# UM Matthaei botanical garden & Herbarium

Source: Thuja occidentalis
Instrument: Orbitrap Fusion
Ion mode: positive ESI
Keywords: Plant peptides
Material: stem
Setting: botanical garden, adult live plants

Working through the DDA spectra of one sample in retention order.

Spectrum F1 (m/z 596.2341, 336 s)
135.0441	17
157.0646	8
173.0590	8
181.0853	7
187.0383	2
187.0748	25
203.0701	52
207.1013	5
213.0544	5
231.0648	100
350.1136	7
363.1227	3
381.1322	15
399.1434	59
Ion C28H38NO13+, likely [M+NH4]+ of C28H34O13; structure open. Class: Lignan glycosides. (p = 1.00).
Annotated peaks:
  399.1434: C22H23O7+
  231.0648: C13H11O4+
  213.0544: C13H9O3+
  207.1013: C12H15O3+
  203.0701: C12H11O3+
  187.0748: C12H11O2+
  181.0853: C10H13O3+
  173.0590: C11H9O2+
  157.0646: C11H9O+
  135.0441: C8H7O2+
Possible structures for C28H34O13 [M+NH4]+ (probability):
  Podorhizol beta-glucoside, COc1cc(C(OC2OC(CO)C(O)C(O)C2O)C2C(=O)OCC2Cc2ccc3c(c2)OCO3)cc(OC)c1OC (0.44)
  COc1cc(C2c3cc4c(cc3CC(CO)C2C(=O)OC2OC(CO)C(O)C(O)C2O)OCO4)cc(OC)c1OC (0.05)
  something else (0.51)

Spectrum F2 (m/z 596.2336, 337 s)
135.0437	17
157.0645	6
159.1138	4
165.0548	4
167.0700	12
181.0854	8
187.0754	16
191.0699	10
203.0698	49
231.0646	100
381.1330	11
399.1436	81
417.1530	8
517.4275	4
Ion C28H38NO13+, likely [M+NH4]+ of C28H34O13; structure open. Class: Lignan glycosides. (p = 0.98).
Annotated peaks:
  417.1530: C22H25O8+
  399.1436: C22H23O7+
  231.0646: C13H11O4+
  203.0698: C12H11O3+
  191.0699: C11H11O3+
  187.0754: C12H11O2+
  181.0854: C10H13O3+
  167.0700: C9H11O3+
  165.0548: C9H9O3+
  157.0645: C11H9O+
  135.0437: C8H7O2+
Possible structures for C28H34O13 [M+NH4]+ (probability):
  Podorhizol beta-glucoside, COc1cc(C(OC2OC(CO)C(O)C(O)C2O)C2C(=O)OCC2Cc2ccc3c(c2)OCO3)cc(OC)c1OC (0.44)
  COc1cc(C2c3cc4c(cc3CC(CO)C2C(=O)OC2OC(CO)C(O)C(O)C2O)OCO4)cc(OC)c1OC (0.05)
  something else (0.51)

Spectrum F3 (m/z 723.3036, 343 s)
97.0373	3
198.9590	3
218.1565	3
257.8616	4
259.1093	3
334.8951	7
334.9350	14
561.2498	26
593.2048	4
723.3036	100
Unassigned.

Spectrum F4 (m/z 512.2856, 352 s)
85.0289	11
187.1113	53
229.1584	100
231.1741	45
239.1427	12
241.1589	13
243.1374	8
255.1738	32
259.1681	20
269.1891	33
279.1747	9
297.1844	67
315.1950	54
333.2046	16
Ion C26H42NO9+, likely [M+NH4]+ of C26H38O9; structure open. (p = 0.98).
Annotated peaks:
  333.2046: C20H29O4+
  315.1950: C20H27O3+
  279.1747: C20H23O+
  269.1891: C19H25O+
  255.1738: C18H23O+
  243.1374: C16H19O2+
  241.1589: C17H21O+
  239.1427: C17H19O+
  231.1741: C16H23O+
  229.1584: C16H21O+
  187.1113: C13H15O+
  85.0289: C4H5O2+

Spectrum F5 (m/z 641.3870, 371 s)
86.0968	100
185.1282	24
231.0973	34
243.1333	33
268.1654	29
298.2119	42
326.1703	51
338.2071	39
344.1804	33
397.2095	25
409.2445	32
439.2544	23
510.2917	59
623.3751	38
Ion C30H53N6O9+, likely [M+H]+ of C30H52N6O9; structure open. Class: Carboxylic acids and derivatives. (p = 0.99).
Annotated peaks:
  623.3751: C30H51N6O8+
  510.2917: C24H40N5O7+
  439.2544: C21H35N4O6+
  397.2095: C18H29N4O6+
  338.2071: C17H28N3O4+
  326.1703: C15H24N3O5+
  298.2119: C15H28N3O3+
  268.1654: C13H22N3O3+
  243.1333: C11H19N2O4+
  231.0973: C9H15N2O5+
  185.1282: C9H17N2O2+
  86.0968: C5H12N+

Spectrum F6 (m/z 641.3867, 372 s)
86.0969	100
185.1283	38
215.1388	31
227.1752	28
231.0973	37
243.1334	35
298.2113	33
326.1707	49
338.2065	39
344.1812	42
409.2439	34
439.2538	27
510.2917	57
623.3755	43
Ion C30H53N6O9+, likely [M+H]+ of C30H52N6O9; structure open. Class: Carboxylic acids and derivatives. (p = 0.99).
Annotated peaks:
  623.3755: C30H51N6O8+
  510.2917: C24H40N5O7+
  344.1812: C15H26N3O6+
  326.1707: C15H24N3O5+
  243.1334: C11H19N2O4+
  231.0973: C9H15N2O5+
  227.1752: C12H23N2O2+
  215.1388: C10H19N2O3+
  185.1283: C9H17N2O2+
  86.0969: C5H12N+

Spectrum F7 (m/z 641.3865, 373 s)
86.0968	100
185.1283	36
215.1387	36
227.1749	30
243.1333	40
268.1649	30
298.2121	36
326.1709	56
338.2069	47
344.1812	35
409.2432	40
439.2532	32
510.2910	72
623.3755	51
Ion C30H53N6O9+, likely [M+H]+ of C30H52N6O9; structure open. Class: Carboxylic acids and derivatives. (p = 0.99).
Annotated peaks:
  623.3755: C30H51N6O8+
  510.2910: C24H40N5O7+
  344.1812: C15H26N3O6+
  338.2069: C17H28N3O4+
  326.1709: C15H24N3O5+
  298.2121: C15H28N3O3+
  268.1649: C13H22N3O3+
  243.1333: C11H19N2O4+
  227.1749: C12H23N2O2+
  215.1387: C10H19N2O3+
  185.1283: C9H17N2O2+
  86.0968: C5H12N+

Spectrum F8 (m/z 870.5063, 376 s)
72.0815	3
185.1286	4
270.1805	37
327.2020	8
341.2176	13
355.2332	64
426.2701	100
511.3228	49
No annotation.

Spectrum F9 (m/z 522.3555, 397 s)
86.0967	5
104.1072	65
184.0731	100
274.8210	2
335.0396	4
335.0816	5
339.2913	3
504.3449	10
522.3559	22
LPC 18:1, C26H52NO7P, [M+H]+; lysophosphatidylcholine by its class-specific fragments.
Annotated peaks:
  522.3559: C26H53NO7P+ (precursor)
  504.3449: C26H51NO6P+
  184.0731: C5H15NO4P+
  104.1072: C5H14NO+
  86.0967: C5H12N+

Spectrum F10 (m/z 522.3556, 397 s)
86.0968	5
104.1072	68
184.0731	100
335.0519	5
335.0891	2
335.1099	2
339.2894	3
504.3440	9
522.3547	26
Level 3: LPC 18:1 | C26H52NO7P | [M+H]+. Double-bond position and branching are not determined.
Annotated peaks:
  522.3547: C26H53NO7P+ (precursor)
  504.3440: C26H51NO6P+
  184.0731: C5H15NO4P+
  104.1072: C5H14NO+
  86.0968: C5H12N+

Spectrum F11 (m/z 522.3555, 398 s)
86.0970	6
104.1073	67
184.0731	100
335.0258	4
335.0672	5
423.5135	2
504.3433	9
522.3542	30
lysophosphatidylcholine; LPC 18:1; C26H52NO7P; [M+H]+. Double-bond position and branching are not determined.
Annotated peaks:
  522.3542: C26H53NO7P+ (precursor)
  504.3433: C26H51NO6P+
  184.0731: C5H15NO4P+
  104.1073: C5H14NO+
  86.0970: C5H12N+

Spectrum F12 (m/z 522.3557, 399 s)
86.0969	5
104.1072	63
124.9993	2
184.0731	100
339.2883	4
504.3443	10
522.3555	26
lysophosphatidylcholine; LPC 18:1; C26H52NO7P; [M+H]+. Double-bond position and branching are not determined.
Annotated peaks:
  522.3555: C26H53NO7P+ (precursor)
  504.3443: C26H51NO6P+
  184.0731: C5H15NO4P+
  104.1072: C5H14NO+
  86.0969: C5H12N+

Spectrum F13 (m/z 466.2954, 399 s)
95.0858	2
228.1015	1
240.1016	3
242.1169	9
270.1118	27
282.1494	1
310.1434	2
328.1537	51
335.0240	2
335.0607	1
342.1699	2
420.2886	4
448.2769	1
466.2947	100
Ion C29H40NO4+, likely [M+H]+ of C29H39NO4; structure open. (p = 0.87).
Annotated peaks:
  466.2947: C29H40NO4+ (precursor)
  420.2886: C28H38NO2+
  328.1537: C19H22NO4+
  270.1118: C16H16NO3+
  242.1169: C15H16NO2+
  240.1016: C15H14NO2+
  95.0858: C7H11+
Possible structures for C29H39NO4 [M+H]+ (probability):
  CC=CC(=CC)N1Cc2c(cc(O)c3c2OC(C)(CCC=C(C)CCC=C(C)C)C(O)C3)C1=O (0.14)
  something else (0.86)

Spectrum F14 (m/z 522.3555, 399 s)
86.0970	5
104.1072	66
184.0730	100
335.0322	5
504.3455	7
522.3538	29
Lipid: LPC 18:1 (C26H52NO7P, [M+H]+). The chain is known only by its carbons and double bonds.
Annotated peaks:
  522.3538: C26H53NO7P+ (precursor)
  504.3455: C26H51NO6P+
  184.0730: C5H15NO4P+
  104.1072: C5H14NO+
  86.0970: C5H12N+

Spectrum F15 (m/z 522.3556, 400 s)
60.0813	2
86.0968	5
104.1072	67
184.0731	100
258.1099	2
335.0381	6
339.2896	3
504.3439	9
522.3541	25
lysophosphatidylcholine; LPC 18:1; C26H52NO7P; [M+H]+. The chain is known only by its carbons and double bonds.
Annotated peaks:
  522.3541: C26H53NO7P+ (precursor)
  504.3439: C26H51NO6P+
  184.0731: C5H15NO4P+
  104.1072: C5H14NO+
  86.0968: C5H12N+

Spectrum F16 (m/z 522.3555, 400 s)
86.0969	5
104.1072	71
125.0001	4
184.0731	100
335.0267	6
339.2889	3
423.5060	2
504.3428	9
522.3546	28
[M+H]+ of LPC 18:1, C26H52NO7P (rule-based lipid annotation). Double-bond position and branching are not determined.
Annotated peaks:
  522.3546: C26H53NO7P+ (precursor)
  504.3428: C26H51NO6P+
  184.0731: C5H15NO4P+
  104.1072: C5H14NO+
  86.0969: C5H12N+

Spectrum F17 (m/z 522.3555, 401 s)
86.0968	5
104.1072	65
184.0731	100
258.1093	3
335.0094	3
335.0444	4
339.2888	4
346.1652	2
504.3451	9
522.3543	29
LPC 18:1, C26H52NO7P, [M+H]+; lysophosphatidylcholine by its class-specific fragments.
Annotated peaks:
  522.3543: C26H53NO7P+ (precursor)
  504.3451: C26H51NO6P+
  184.0731: C5H15NO4P+
  104.1072: C5H14NO+
  86.0968: C5H12N+

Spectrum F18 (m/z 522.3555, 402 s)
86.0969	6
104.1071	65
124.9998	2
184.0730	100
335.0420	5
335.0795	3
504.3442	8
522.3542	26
lysophosphatidylcholine; LPC 18:1; C26H52NO7P; [M+H]+.
Annotated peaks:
  522.3542: C26H53NO7P+ (precursor)
  504.3442: C26H51NO6P+
  184.0730: C5H15NO4P+
  104.1071: C5H14NO+
  86.0969: C5H12N+

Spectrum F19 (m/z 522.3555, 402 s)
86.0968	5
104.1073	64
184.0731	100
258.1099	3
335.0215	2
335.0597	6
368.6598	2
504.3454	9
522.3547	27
Fragments are those of a lysophosphatidylcholine. Mass fits LPC 18:1, C26H52NO7P, as [M+H]+.
Annotated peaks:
  522.3547: C26H53NO7P+ (precursor)
  504.3454: C26H51NO6P+
  184.0731: C5H15NO4P+
  104.1073: C5H14NO+
  86.0968: C5H12N+

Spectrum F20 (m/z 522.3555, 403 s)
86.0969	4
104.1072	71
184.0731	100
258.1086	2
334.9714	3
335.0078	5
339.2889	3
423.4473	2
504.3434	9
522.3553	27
lysophosphatidylcholine; LPC 18:1; C26H52NO7P; [M+H]+. Double-bond position and branching are not determined.
Annotated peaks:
  522.3553: C26H53NO7P+ (precursor)
  504.3434: C26H51NO6P+
  184.0731: C5H15NO4P+
  104.1072: C5H14NO+
  86.0969: C5H12N+

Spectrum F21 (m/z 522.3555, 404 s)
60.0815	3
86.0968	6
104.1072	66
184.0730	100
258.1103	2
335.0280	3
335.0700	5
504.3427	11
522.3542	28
[M+H]+ of LPC 18:1, C26H52NO7P (rule-based lipid annotation).
Annotated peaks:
  522.3542: C26H53NO7P+ (precursor)
  184.0730: C5H15NO4P+
  104.1072: C5H14NO+
  86.0968: C5H12N+

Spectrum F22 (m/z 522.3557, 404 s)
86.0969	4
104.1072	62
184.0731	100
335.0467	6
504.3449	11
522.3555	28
Level 3: LPC 18:1 | C26H52NO7P | [M+H]+.
Annotated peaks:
  522.3555: C26H53NO7P+ (precursor)
  504.3449: C26H51NO6P+
  184.0731: C5H15NO4P+
  104.1072: C5H14NO+

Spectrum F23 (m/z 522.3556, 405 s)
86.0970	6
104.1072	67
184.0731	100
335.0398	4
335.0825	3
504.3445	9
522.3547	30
lysophosphatidylcholine; LPC 18:1; C26H52NO7P; [M+H]+.
Annotated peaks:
  522.3547: C26H53NO7P+ (precursor)
  504.3445: C26H51NO6P+
  184.0731: C5H15NO4P+
  104.1072: C5H14NO+
  86.0970: C5H12N+

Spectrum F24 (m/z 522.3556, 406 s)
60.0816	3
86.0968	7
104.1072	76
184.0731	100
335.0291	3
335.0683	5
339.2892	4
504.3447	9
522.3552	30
[M+H]+ of LPC 18:1, C26H52NO7P (rule-based lipid annotation). The chain is known only by its carbons and double bonds.
Annotated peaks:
  522.3552: C26H53NO7P+ (precursor)
  504.3447: C26H51NO6P+
  339.2892: C21H39O3+
  184.0731: C5H15NO4P+
  104.1072: C5H14NO+
  86.0968: C5H12N+

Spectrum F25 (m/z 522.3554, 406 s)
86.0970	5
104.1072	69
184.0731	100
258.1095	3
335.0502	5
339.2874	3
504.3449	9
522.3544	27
Fragments are those of a lysophosphatidylcholine. Mass fits LPC 18:1, C26H52NO7P, as [M+H]+. The chain is known only by its carbons and double bonds.
Annotated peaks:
  522.3544: C26H53NO7P+ (precursor)
  504.3449: C26H51NO6P+
  184.0731: C5H15NO4P+
  104.1072: C5H14NO+
  86.0970: C5H12N+

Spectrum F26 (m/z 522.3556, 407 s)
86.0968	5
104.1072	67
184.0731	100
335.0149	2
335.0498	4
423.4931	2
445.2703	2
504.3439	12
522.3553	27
[M+H]+ of LPC 18:1, C26H52NO7P (rule-based lipid annotation). The chain is known only by its carbons and double bonds.
Annotated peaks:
  522.3553: C26H53NO7P+ (precursor)
  504.3439: C26H51NO6P+
  184.0731: C5H15NO4P+
  104.1072: C5H14NO+
  86.0968: C5H12N+

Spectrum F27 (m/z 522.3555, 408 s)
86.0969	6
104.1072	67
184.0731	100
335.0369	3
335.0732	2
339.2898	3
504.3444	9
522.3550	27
Lipid: LPC 18:1 (C26H52NO7P, [M+H]+).
Annotated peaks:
  522.3550: C26H53NO7P+ (precursor)
  504.3444: C26H51NO6P+
  184.0731: C5H15NO4P+
  104.1072: C5H14NO+
  86.0969: C5H12N+

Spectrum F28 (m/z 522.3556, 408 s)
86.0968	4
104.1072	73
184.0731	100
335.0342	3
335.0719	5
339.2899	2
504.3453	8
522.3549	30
Lipid: LPC 18:1 (C26H52NO7P, [M+H]+). The chain is known only by its carbons and double bonds.
Annotated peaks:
  522.3549: C26H53NO7P+ (precursor)
  504.3453: C26H51NO6P+
  184.0731: C5H15NO4P+
  104.1072: C5H14NO+
  86.0968: C5H12N+

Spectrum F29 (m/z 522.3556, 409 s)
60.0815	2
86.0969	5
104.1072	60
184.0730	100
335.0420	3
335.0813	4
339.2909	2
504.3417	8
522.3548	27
lysophosphatidylcholine; LPC 18:1; C26H52NO7P; [M+H]+. Double-bond position and branching are not determined.
Annotated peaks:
  522.3548: C26H53NO7P+ (precursor)
  184.0730: C5H15NO4P+
  104.1072: C5H14NO+
  86.0969: C5H12N+

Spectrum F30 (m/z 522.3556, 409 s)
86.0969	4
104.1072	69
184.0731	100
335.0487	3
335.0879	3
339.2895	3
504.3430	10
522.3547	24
LPC 18:1, C26H52NO7P, [M+H]+; lysophosphatidylcholine by its class-specific fragments. Double-bond position and branching are not determined.
Annotated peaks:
  522.3547: C26H53NO7P+ (precursor)
  504.3430: C26H51NO6P+
  184.0731: C5H15NO4P+
  104.1072: C5H14NO+
  86.0969: C5H12N+

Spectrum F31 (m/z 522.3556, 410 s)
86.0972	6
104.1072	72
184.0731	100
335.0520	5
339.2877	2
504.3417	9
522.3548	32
Lipid: LPC 18:1 (C26H52NO7P, [M+H]+). The chain is known only by its carbons and double bonds.
Annotated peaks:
  522.3548: C26H53NO7P+ (precursor)
  184.0731: C5H15NO4P+
  104.1072: C5H14NO+
  86.0972: C5H12N+

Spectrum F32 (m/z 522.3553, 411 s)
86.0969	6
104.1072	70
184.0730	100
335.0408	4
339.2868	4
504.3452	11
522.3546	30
LPC 18:1, C26H52NO7P, [M+H]+; lysophosphatidylcholine by its class-specific fragments.
Annotated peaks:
  522.3546: C26H53NO7P+ (precursor)
  504.3452: C26H51NO6P+
  184.0730: C5H15NO4P+
  104.1072: C5H14NO+
  86.0969: C5H12N+

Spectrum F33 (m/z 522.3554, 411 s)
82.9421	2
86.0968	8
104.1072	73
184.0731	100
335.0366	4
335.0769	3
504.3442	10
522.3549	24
[M+H]+ of LPC 18:1, C26H52NO7P (rule-based lipid annotation). The chain is known only by its carbons and double bonds.
Annotated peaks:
  522.3549: C26H53NO7P+ (precursor)
  504.3442: C26H51NO6P+
  184.0731: C5H15NO4P+
  104.1072: C5H14NO+
  86.0968: C5H12N+
